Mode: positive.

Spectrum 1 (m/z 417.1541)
91.0541 = 3
117.0695 = 8 "C9H9+"
123.0441 = 9 "C7H7O2+"
145.0651 = 4 "C10H9O+"
155.0603 = 7
167.0702 = 100 "C9H11O3+"
173.0595 = 8 "C11H9O2+"
181.0491 = 17 "C9H9O4+"
233.0802 = 5 "C13H13O4+"
235.0969 = 3
311.0897 = 4 "C18H15O5+"
342.1085 = 8
387.1417 = 12 "C21H23O7+ (CH2O lost)"
417.1516 = 38 "precursor"
-> The ion is C22H25O8+. Class: Furanoid lignans. (p = 0.99). tR 4.7 min.

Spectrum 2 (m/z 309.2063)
55.0544 = 12 "C4H7+"
67.0543 = 13 "C5H7+"
79.0541 = 14 "C6H7+"
81.0698 = 18 "C6H9+"
91.0540 = 16 "C7H7+"
93.0697 = 22 "C7H9+"
95.0491 = 19 "C6H7O+"
95.0854 = 12 "C7H11+"
97.0646 = 10 "C6H9O+"
99.0803 = 8 "C6H11O+"
107.0856 = 7 "C8H11+"
109.0645 = 9 "C7H9O+"
109.1012 = 8 "C8H13+"
117.0696 = 8 "C9H9+"
119.0490 = 22 "C8H7O+"
123.0805 = 11 "C8H11O+"
125.0600 = 8 "C7H9O2+"
147.0439 = 100 "C9H7O2+"
163.1111 = 8 "C11H15O+"
273.1848 = 13 "C18H25O2+ (2 H2O lost)"
291.1948 = 27 "C18H27O3+ (H2O lost)"
309.2056 = 15 "precursor"
-> The ion is C18H29O4+. (p = 1.00). tR 4.8 min.

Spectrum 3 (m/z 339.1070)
117.0335 = 13 "C8H5O+"
145.0282 = 42 "C9H5O2+"
149.0594 = 6 "C9H9O2+"
177.0545 = 100 "C10H9O3+"
339.1065 = 8 "precursor"
-> The ion is C16H19O8+. Class: Cinnamic acids and derivatives. (p = 1.00). tR 4.8 min.

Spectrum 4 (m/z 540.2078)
57.0337 = 12 "C3H5O+"
59.0494 = 5 "C3H7O+"
71.0491 = 67 "C4H7O+"
85.0284 = 67 "C4H5O2+"
97.0283 = 14 "C5H5O2+"
105.0335 = 100 "C7H5O+"
107.0492 = 17 "C7H7O+"
123.0439 = 10 "C7H7O2+"
129.0547 = 34 "C6H9O3+"
137.0598 = 9 "C8H9O2+"
147.0654 = 8 "C6H11O4+"
164.0915 = 8 "C6H14NO4+"
249.0754 = 9 "C13H13O5+"
267.0863 = 62 "C13H15O6+"
-> Ion C25H34NO12+, likely [M+NH4]+ of C25H30O12; structure open. Class: Organooxygen compounds. (p = 1.00). tR 4.8 min.

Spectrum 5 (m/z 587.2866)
86.0963 = 3
136.0757 = 20 "C8H10NO+"
137.0593 = 3
164.0704 = 18 "C9H10NO2+"
180.1020 = 5 "C10H14NO2+"
211.1225 = 8 "C14H15N2+"
225.1389 = 5 "C15H17N2+"
269.1294 = 3
283.1426 = 3
343.1647 = 100 "C19H23N2O4+"
464.2180 = 8 "C26H30N3O5+"
465.2221 = 5
587.2855 = 29 "precursor"
-> Ion C33H39N4O6+, likely [M+H]+ of C33H38N4O6; structure open. Class: Tetrapyrroles and derivatives. (p = 0.94). tR 4.9 min.
Chance of each structure for C33H38N4O6 [M+H]+: C=CC1=C(C)C(Cc2[nH]c(C=C3N=C(CC4NC(=O)C(C)=C4C=C)C(C)=C3CCC(=O)O)c(CCC(=O)O)c2C)NC1=O (in silico): 13%; none of these: 87%

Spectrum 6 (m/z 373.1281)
71.0127 = 7 "C3H3O2+"
79.0542 = 8 "C6H7+"
91.0540 = 8 "C7H7+"
93.0698 = 7 "C7H9+"
95.0490 = 7 "C6H7O+"
103.0539 = 6 "C8H7+"
107.0490 = 27 "C7H7O+"
121.0646 = 7 "C8H9O+"
123.0438 = 7 "C7H7O2+"
125.0595 = 10 "C7H9O2+"
135.0437 = 12 "C8H7O2+"
147.0439 = 13 "C9H7O2+"
150.0674 = 8
151.0389 = 100 "C8H7O3+"
153.0543 = 13 "C8H9O3+"
161.0596 = 8 "C10H9O2+"
163.0383 = 6 "C9H7O3+"
177.0547 = 16 "C10H9O3+"
178.0622 = 52 "C10H10O3+•"
195.0650 = 11 "C10H11O4+"
196.0725 = 37 "C10H12O4+•"
203.0699 = 6 "C12H11O3+"
-> Ion formula probably C20H21O7+. (p = 0.69). tR 5.0 min.

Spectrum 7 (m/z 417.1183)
95.0489 = 10 "C6H7O+"
104.0619 = 11
105.0698 = 22 "C8H9+"
115.0538 = 8 "C9H7+"
123.0437 = 10 "C7H7O2+"
130.0654 = 8
131.0491 = 63 "C9H7O+"
132.0569 = 69 "C9H8O+•"
133.0276 = 11 "C8H5O2+"
133.0642 = 11 "C9H9O+"
147.0437 = 20 "C9H7O2+"
149.0595 = 9 "C9H9O2+"
160.0516 = 24 "C10H8O2+•"
161.0591 = 46 "C10H9O2+"
167.0700 = 19 "C9H11O3+"
177.0550 = 14 "C10H9O3+"
191.0705 = 15 "C11H11O3+"
192.0780 = 52 "C11H12O3+•"
207.0285 = 26 "C10H7O5+"
367.0807 = 100 "C20H15O7+ (CH6O2 lost)"
399.1047 = 15
417.1159 = 36 "precursor"
-> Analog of Cleomiscosin A (COc1cc(C2Oc3c(OC)cc4ccc(=O)oc4c3OC2CO)ccc1O); mass difference +30.0106, +CH2O. That gives C21H20O9 ([M+H]+). Treat the relationship as a lead only. tR 5.1 min.

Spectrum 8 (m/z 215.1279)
55.0544 = 9 "C4H7+"
57.0337 = 20 "C3H5O+"
59.0493 = 15 "C3H7O+"
67.0544 = 12 "C5H7+"
69.0698 = 10 "C5H9+"
73.0648 = 8 "C4H9O+"
79.0540 = 9 "C6H7+"
81.0702 = 4 "C6H9+"
83.0492 = 6 "C5H7O+"
92.8582 = 4
93.0698 = 5 "C7H9+"
95.0854 = 21 "C7H11+"
97.0648 = 100 "C6H9O+"
99.0438 = 43 "C5H7O2+"
101.0597 = 12 "C5H9O2+"
109.0647 = 5 "C7H9O+"
109.1015 = 6 "C8H13+"
121.1007 = 6 "C9H13+ (C2H6O4 lost)"
123.0802 = 19 "C8H11O+ (C3H8O3 lost)"
137.0956 = 5 "C9H13O+ (C2H6O3 lost)"
169.0848 = 4 "C9H13O3+ (C2H6O lost)"
205.2039 = 5
-> Ion C11H19O4+, likely [M+H]+ of C11H18O4; structure open. (p = 0.93). tR 5.1 min.

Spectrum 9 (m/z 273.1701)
57.0337 = 8 "C3H5O+"
59.0493 = 8 "C3H7O+"
67.0543 = 11 "C5H7+"
71.0492 = 83 "C4H7O+"
79.0541 = 10 "C6H7+"
81.0699 = 8 "C6H9+"
85.0283 = 100 "C4H5O2+"
91.0540 = 7 "C7H7+"
93.0700 = 9 "C7H9+"
95.0853 = 37 "C7H11+"
97.0647 = 37 "C6H9O+"
99.0440 = 17 "C5H7O2+"
101.0598 = 14 "C5H9O2+"
109.1010 = 12 "C8H13+"
121.1009 = 9 "C9H13+"
123.0805 = 20 "C8H11O+"
135.1166 = 12 "C10H15+"
137.0960 = 7 "C9H13O+"
139.1116 = 8 "C9H15O+"
153.1272 = 20 "C10H17O+"
181.1223 = 20 "C11H17O2+ (C3H8O3 lost)"
255.1584 = 47 "C14H23O4+ (H2O lost)"
-> Ion C14H25O5+, likely [M+H]+ of C14H24O5; structure open. (p = 0.74). tR 5.1 min.

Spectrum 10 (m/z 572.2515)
81.0336 = 4
91.0538 = 5 "C7H7+"
105.0695 = 5 "C8H9+"
119.0490 = 6 "C8H7O+"
121.0647 = 4
123.0441 = 5 "C7H7O2+"
131.0497 = 6 "C9H7O+"
137.0596 = 100 "C8H9O2+"
147.0441 = 7 "C9H7O2+"
149.0597 = 8 "C9H9O2+"
151.0390 = 6 "C8H7O3+"
161.0597 = 5 "C10H9O2+"
163.0769 = 4
167.0700 = 10 "C9H11O3+"
175.0750 = 17 "C11H11O2+"
179.0701 = 6 "C10H11O3+"
187.0742 = 4
205.0860 = 11 "C12H13O3+"
225.1920 = 4
235.0962 = 6 "C13H15O4+"
311.1246 = 6
401.7139 = 4
-> Ion C30H38NO10+, likely [M+NH4]+ of C30H34O10; structure open. (p = 0.97). tR 5.1 min.

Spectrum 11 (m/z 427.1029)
67.0541 = 6 "C5H7+"
91.0539 = 5 "C7H7+"
93.0696 = 6 "C7H9+"
97.0283 = 33 "C5H5O2+"
107.0491 = 39 "C7H7O+"
113.0235 = 25 "C5H5O3+"
125.0233 = 67 "C6H5O3+"
135.0443 = 5 "C8H7O2+"
141.0538 = 6 "C7H9O3+"
149.0228 = 5 "C8H5O3+"
163.0391 = 9 "C9H7O3+"
167.0338 = 80 "C8H7O4+"
179.0336 = 43 "C9H7O4+"
197.0442 = 5 "C9H9O5+"
229.0863 = 5 "C14H13O3+"
257.0798 = 7 "C15H13O4+"
273.0399 = 6 "C14H9O6+"
285.0756 = 43 "C16H13O5+"
291.0499 = 100 "C14H11O7+"
303.0855 = 9 "C16H15O6+"
409.0911 = 19 "C22H17O8+ (H2O lost)"
427.1020 = 40 "precursor"
-> The ion is C22H19O9+. (p = 0.99). tR 5.1 min.

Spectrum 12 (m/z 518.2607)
57.0337 = 7 "C3H5O+"
69.0334 = 4 "C4H5O+"
71.0491 = 45 "C4H7O+"
79.0540 = 3
81.0336 = 4 "C5H5O+"
83.0491 = 5 "C5H7O+"
85.0284 = 55 "C4H5O2+"
97.0285 = 15 "C5H5O2+"
99.0441 = 3
105.0334 = 100 "C7H5O+"
111.0440 = 9 "C6H7O2+"
123.0438 = 8 "C7H7O2+"
126.0219 = 11
127.0390 = 6 "C6H7O3+"
128.0174 = 4
129.0547 = 23 "C6H9O3+"
145.0499 = 6 "C6H9O4+"
147.0653 = 7 "C6H11O4+"
249.0755 = 9 "C13H13O5+"
267.0859 = 61 "C13H15O6+"
-> Ion C24H40NO11+, likely [M+NH4]+ of C24H36O11; structure open. (p = 0.92). tR 5.2 min.

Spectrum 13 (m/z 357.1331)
55.0181 = 31 "C3H3O+"
122.0362 = 19 "C7H6O2+•"
137.0596 = 98 "C8H9O2+"
161.0595 = 23 "C10H9O2+"
165.0546 = 48 "C9H9O3+"
191.0853 = 22 "C15H11+"
218.0726 = 29 "C16H10O+•"
219.0802 = 31 "C16H11O+"
235.0751 = 16 "C16H11O2+"
246.0670 = 25 "C17H10O2+•"
247.0746 = 33 "C17H11O2+"
261.0909 = 42 "C18H13O2+ (C2H8O4 lost)"
263.0699 = 21 "C17H11O3+ (C3H10O3 lost)"
275.0700 = 21 "C18H11O3+ (C2H10O3 lost)"
277.0854 = 27 "C18H13O3+ (C2H8O3 lost)"
279.1009 = 19 "C18H15O3+ (C2H6O3 lost)"
289.0854 = 59 "C19H13O3+ (CH8O3 lost)"
307.0959 = 100 "C19H15O4+ (CH6O2 lost)"
309.1122 = 24 "C19H17O4+ (CH4O2 lost)"
321.1114 = 91 "C20H17O4+ (2 H2O lost)"
327.1218 = 33 "C19H19O5+ (CH2O lost)"
339.1214 = 66 "C20H19O5+ (H2O lost)"
-> The ion is C20H21O6+. (p = 1.00). tR 5.2 min.

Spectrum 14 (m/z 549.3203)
79.0541 = 8 "C6H7+"
97.0283 = 6 "C5H5O2+"
105.0335 = 9 "C7H5O+"
105.0698 = 6 "C8H9+"
107.0491 = 100 "C7H7O+"
107.0855 = 7 "C8H11+"
108.0524 = 25
119.0856 = 6 "C9H11+"
126.0220 = 37 "C2H8NO3S+"
145.1010 = 9 "C11H13+"
157.1011 = 6 "C12H13+"
159.1165 = 7 "C12H15+"
171.1171 = 9 "C13H15+"
197.1326 = 12 "C15H17+"
199.1481 = 8 "C15H19+"
253.1946 = 8 "C19H25+"
307.2424 = 10
335.2374 = 7
460.2506 = 7 "C26H38NO4S+ (H11NO4 lost)"
478.2616 = 67 "C26H40NO5S+ (H9NO3 lost)"
496.2722 = 14 "C26H42NO6S+ (2 H2O + NH3 lost)"
514.2820 = 7 "C26H44NO7S+ (H2O + NH3 lost)"
-> Ion C26H49N2O8S+, likely [M+NH4]+ of C26H45NO8S; structure open. Class: Steroids and steroid derivatives. (p = 0.89). tR 5.2 min.

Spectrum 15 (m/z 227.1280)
55.0180 = 7 "C3H3O+"
55.0544 = 12 "C4H7+"
67.0542 = 15 "C5H7+"
69.0699 = 9 "C5H9+"
79.0542 = 24 "C6H7+"
81.0698 = 27 "C6H9+"
83.0854 = 11
93.0698 = 42 "C7H9+"
95.0854 = 40 "C7H11+"
107.0490 = 12 "C7H7O+"
107.0853 = 29 "C8H11+"
109.0647 = 12 "C7H9O+"
117.0696 = 8 "C9H9+"
119.0854 = 10 "C9H11+"
121.1009 = 15 "C9H13+"
123.0803 = 11 "C8H11O+"
135.1168 = 41 "C10H15+ (C2H4O4 lost)"
145.1011 = 26 "C11H13+ (CH6O4 lost)"
163.1116 = 62 "C11H15O+ (CH2O2 + H2O lost)"
167.0697 = 8 "C9H11O3+ (C3H8O lost)"
181.1221 = 14 "C11H17O2+ (CH2O2 lost)"
227.1274 = 100 "precursor"
-> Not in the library, but it fragments like Dihydroactinidiolide (CC1(C)CCCC2(C)OC(=O)C=C12) offset by +46.0055 = +CH2O2. So [M+H]+ of C12H18O4. Treat the relationship as a lead only. tR 5.2 min.

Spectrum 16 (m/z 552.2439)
57.0338 = 4 "C3H5O+"
71.0492 = 46 "C4H7O+"
81.0696 = 4 "C6H9+"
83.0490 = 11 "C5H7O+"
85.0284 = 58 "C4H5O2+"
95.0491 = 6 "C6H7O+"
97.0284 = 16 "C5H5O2+"
105.0335 = 100 "C7H5O+"
105.0704 = 6 "C8H9+"
109.0641 = 5 "C7H9O+"
111.0441 = 7 "C6H7O2+"
123.0434 = 5 "C7H7O2+"
127.0385 = 6 "C6H7O3+"
129.0541 = 20 "C6H9O3+"
145.0491 = 9 "C6H9O4+"
147.0657 = 8 "C6H11O4+"
244.1345 = 4
249.0752 = 4 "C13H13O5+"
263.0969 = 4
267.0863 = 72 "C13H15O6+"
281.2103 = 4
514.7026 = 5
-> Ion C27H38NO11+, likely [M+NH4]+ of C27H34O11; structure open. Class: Organooxygen compounds. (p = 0.99). tR 5.2 min.

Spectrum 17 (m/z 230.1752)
55.0545 = 8 "C4H7+"
57.0700 = 7 "C4H9+"
67.0543 = 9 "C5H7+"
69.0699 = 17 "C5H9+"
79.0543 = 3 "C6H7+"
81.0698 = 19 "C6H9+"
83.0855 = 14 "C6H11+"
93.0699 = 13 "C7H9+"
95.0854 = 6 "C7H11+"
97.0648 = 5 "C6H9O+"
107.0856 = 7 "C8H11+"
109.1011 = 5 "C8H13+"
111.0805 = 5 "C7H11O+"
121.1013 = 4
149.1322 = 17
166.1589 = 22
167.1430 = 9 "C11H19O+ (CH5NO2 lost)"
184.1699 = 5
212.1644 = 100 "C12H22NO2+ (H2O lost)"
-> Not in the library, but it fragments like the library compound (CCCC(C)CC(CN)CC(=O)O) offset by +42.0106 = +C2H2O. Ion C12H24NO3+, neutral C12H23NO3. Treat the relationship as a lead only. tR 5.2 min.

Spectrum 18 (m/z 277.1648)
55.0180 = 6 "C3H3O+"
55.0545 = 69 "C4H7+"
57.0337 = 10 "C3H5O+"
67.0542 = 19 "C5H7+"
69.0698 = 11 "C5H9+"
79.0541 = 16 "C6H7+"
81.0697 = 9 "C6H9+"
83.0855 = 44 "C6H11+"
93.0697 = 7 "C7H9+"
97.1012 = 92 "C7H13+"
107.0857 = 33 "C8H11+"
125.0960 = 100 "C8H13O+"
135.0800 = 20 "C9H11O+"
143.0704 = 7 "C7H11O3+"
153.0906 = 19
171.1015 = 11 "C9H15O3+"
189.1121 = 25 "C9H17O4+ (C4H8O2 lost)"
203.1275 = 70 "C10H19O4+ (C3H6O2 lost)"
227.1270 = 24 "C12H19O4+ (CH6O2 lost)"
245.0811 = 14
245.1382 = 10 "C12H21O5+ (CH4O lost)"
259.1535 = 63 "C13H23O5+ (H2O lost)"
-> Ion C13H25O6+, likely [M+H]+ of C13H24O6; structure open. (p = 1.00). tR 5.3 min.
Chance of each structure for C13H24O6 [M+H]+: 9-O-(2,3-dihydroxypropyl) 1-O-methyl nonanedioate, COC(=O)CCCCCCCC(=O)OCC(O)CO (in silico): 14%; none of these: 86%

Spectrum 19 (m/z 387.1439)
91.0540 = 6 "C7H7+"
93.0696 = 4 "C7H9+"
103.0543 = 17 "C8H7+"
107.0488 = 10 "C7H7O+"
115.0539 = 5 "C9H7+"
118.0413 = 6
122.0364 = 9
131.0489 = 20 "C9H7O+"
137.0597 = 100 "C8H9O2+"
148.0520 = 7
151.0391 = 31 "C8H7O3+"
151.0498 = 5
163.0753 = 16 "C10H11O2+"
167.0700 = 19 "C9H11O3+"
175.0753 = 4 "C11H11O2+"
181.0496 = 19 "C9H9O4+"
191.0698 = 46 "C11H11O3+"
203.0691 = 7
337.1048 = 5
357.1331 = 10 "C20H21O6+ (CH2O lost)"
369.1342 = 4 "C21H21O6+ (H2O lost)"
387.1429 = 34 "precursor"
-> The ion is C21H23O7+. (p = 1.00). tR 5.3 min.

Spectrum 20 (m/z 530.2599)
57.0338 = 7 "C3H5O+"
69.0334 = 5 "C4H5O+"
71.0491 = 53 "C4H7O+"
79.0541 = 3
83.0491 = 7 "C5H7O+"
85.0283 = 60 "C4H5O2+"
97.0284 = 15 "C5H5O2+"
105.0334 = 100 "C7H5O+"
111.0441 = 8 "C6H7O2+"
123.0442 = 7 "C7H7O2+"
127.0389 = 7 "C6H7O3+"
129.0546 = 25 "C6H9O3+"
145.0494 = 7 "C6H9O4+"
147.0651 = 11 "C6H11O4+"
164.0916 = 4
249.0752 = 8 "C13H13O5+"
267.0859 = 66 "C13H15O6+"
-> Ion C25H40NO11+, likely [M+NH4]+ of C25H36O11; structure open. (p = 0.99). tR 5.3 min.

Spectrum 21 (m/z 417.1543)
67.0542 = 7 "C5H7+"
81.0698 = 8 "C6H9+"
95.0489 = 10 "C6H7O+"
95.0852 = 11 "C7H11+"
103.0543 = 11 "C8H7+"
107.0490 = 23 "C7H7O+"
109.1010 = 8 "C8H13+"
115.0540 = 8 "C9H7+"
130.0646 = 7
131.0489 = 12 "C9H7O+"
145.0641 = 8 "C10H9O+"
163.0744 = 10 "C10H11O2+"
167.0702 = 100 "C9H11O3+"
173.0595 = 13 "C11H9O2+"
181.0493 = 50 "C9H9O4+"
191.0699 = 35 "C11H11O3+"
233.0795 = 8
235.0949 = 11
262.9596 = 7
294.1115 = 8
387.1425 = 12 "C21H23O7+ (CH2O lost)"
417.1547 = 46 "precursor"
-> The ion is C22H25O8+. Class: Furanoid lignans. (p = 0.98). tR 5.4 min.

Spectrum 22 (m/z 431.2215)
69.0700 = 12 "C5H9+"
77.0473 = 5
79.0537 = 5 "C6H7+"
93.0697 = 8 "C7H9+"
95.0855 = 10 "C7H11+"
97.0658 = 5
105.0697 = 6 "C8H9+"
107.0855 = 8 "C8H11+"
121.1008 = 5 "C9H13+"
123.0800 = 9 "C8H11O+"
126.0220 = 32 "C2H8NO3S+"
139.1127 = 5
151.0752 = 100 "C9H11O2+"
168.1676 = 5
191.1070 = 16 "C12H15O2+"
271.1685 = 9 "C18H23O2+"
276.1258 = 8 "C12H22NO4S+"
289.1800 = 7 "C18H25O3+"
349.0584 = 5
414.1956 = 17 "C20H32NO6S+ (NH3 lost)"
-> Ion C20H35N2O6S+, likely [M+NH4]+ of C20H31NO6S; structure open. (p = 0.95). tR 5.4 min.
Chance of each structure for C20H31NO6S [M+NH4]+: Cc1c(O)cc2c(c1C)OC(C)(CCCC(C)C(=O)NCCS(=O)(=O)O)CC2 (in silico): 13%; none of these: 87%

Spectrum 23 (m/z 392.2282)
55.0544 = 28 "C4H7+"
57.0337 = 18 "C3H5O+"
67.0543 = 21 "C5H7+"
69.0698 = 21 "C5H9+"
71.0491 = 19 "C4H7O+"
79.0542 = 14 "C6H7+"
81.0700 = 39 "C6H9+"
93.0700 = 15 "C7H9+"
95.0856 = 40 "C7H11+"
97.0648 = 100 "C6H9O+"
99.0440 = 42 "C5H7O2+"
101.0596 = 47 "C5H9O2+"
109.0649 = 40 "C7H9O+"
109.1013 = 14 "C8H13+"
111.0802 = 15 "C7H11O+"
113.0596 = 63 "C6H9O2+"
115.0754 = 28 "C6H11O2+"
121.1010 = 19 "C9H13+"
123.0804 = 38 "C8H11O+"
131.0700 = 19 "C6H11O3+"
137.0962 = 15 "C9H13O+"
169.0860 = 29 "C9H13O3+"
-> Ion C18H34NO8+, likely [M+NH4]+ of C18H30O8; structure open. (p = 0.96). tR 5.4 min.
Chance of each structure for C18H30O8 [M+NH4]+: CC(OCC1CO1)C(OCC1CO1)C(OCC1CO1)C(C)OCC1CO1: 7%; C(OCC(COCC1CO1)C(COCC1CO1)COCC1CO1)C1CO1: 4%; none of these: 89%

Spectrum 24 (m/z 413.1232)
79.0540 = 6 "C6H7+"
97.0285 = 27 "C5H5O2+"
99.0438 = 5 "C5H7O2+"
107.0491 = 100 "C7H7O+"
108.0805 = 10
121.0284 = 19 "C7H5O2+"
125.0232 = 51 "C6H5O3+"
141.0544 = 10 "C7H9O3+"
150.0912 = 12
151.0751 = 10 "C9H11O2+"
153.0180 = 5 "C7H5O4+"
165.0538 = 5 "C9H9O3+"
168.1021 = 15
177.0545 = 8 "C10H9O3+"
183.0651 = 29 "C9H11O4+"
195.0658 = 23 "C10H11O4+"
265.0695 = 11 "C13H13O6+"
289.1081 = 20 "C16H17O5+"
293.1848 = 11
301.1064 = 12 "C17H17O5+"
365.2669 = 5
413.1214 = 63 "precursor"
-> Ion C22H21O8+, likely [M+H]+ of C22H20O8; structure open. (p = 0.91). tR 5.6 min.

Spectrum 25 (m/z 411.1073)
97.0284 = 23 "C5H5O2+"
113.0232 = 21 "C5H5O3+"
119.0489 = 7 "C8H7O+"
121.0284 = 4 "C7H5O2+"
125.0233 = 37 "C6H5O3+"
147.0441 = 22 "C9H7O2+"
149.0231 = 10 "C8H5O3+"
167.0339 = 92 "C8H7O4+"
179.0338 = 61 "C9H7O4+"
193.0501 = 3
197.0446 = 12 "C9H9O5+"
287.0595 = 3
287.0912 = 34 "C16H15O5+"
291.0497 = 100 "C14H11O7+"
299.0915 = 9 "C17H15O5+"
411.1068 = 42 "precursor"
-> Ion C22H19O8+, likely [M+H]+ of C22H18O8; structure open. (p = 0.96). tR 5.7 min.

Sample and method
Organism or sample type: Mus musculus
Instrument: Q Exactive
Study: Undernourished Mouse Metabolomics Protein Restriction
